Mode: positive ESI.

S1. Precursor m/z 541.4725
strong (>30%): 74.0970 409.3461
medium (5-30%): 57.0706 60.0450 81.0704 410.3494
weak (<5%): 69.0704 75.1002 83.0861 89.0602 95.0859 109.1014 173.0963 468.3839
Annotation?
Not annotated. RT 629 s.

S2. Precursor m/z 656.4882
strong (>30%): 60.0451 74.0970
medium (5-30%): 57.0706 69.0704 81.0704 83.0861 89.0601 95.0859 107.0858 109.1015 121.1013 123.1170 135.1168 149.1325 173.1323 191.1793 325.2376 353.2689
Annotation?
Main product ions: 109.1015 C8H13+, 95.0859 C7H11+, 81.0704 C6H9+, 57.0706 C4H9+. Composition C40H66NO6+; not identified further. Likely class: Prenol lipids. Confidence 1.00. RT 627 s.

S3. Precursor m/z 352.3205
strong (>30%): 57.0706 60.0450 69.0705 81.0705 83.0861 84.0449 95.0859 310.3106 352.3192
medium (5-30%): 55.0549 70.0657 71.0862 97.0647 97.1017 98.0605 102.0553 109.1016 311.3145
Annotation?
Peaks explained: 310.3106 C20H40NO+, 69.0705 C5H9+, 60.0450 C2H6NO+. Composition C22H42NO2+; not identified further. Confidence 0.99. RT 626 s.

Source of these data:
Source given for the study: environmental samples
Instrument: Q Exactive HF
Preparation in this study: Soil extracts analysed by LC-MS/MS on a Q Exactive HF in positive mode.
Method: positive mode LC-MS/MS, Q Exactive HF
Setting: forest
Material: forest soil
Dataset: Tuebingen Forest Soil Meta-Metabolome
Tags: Soil, Meta-Metabolome
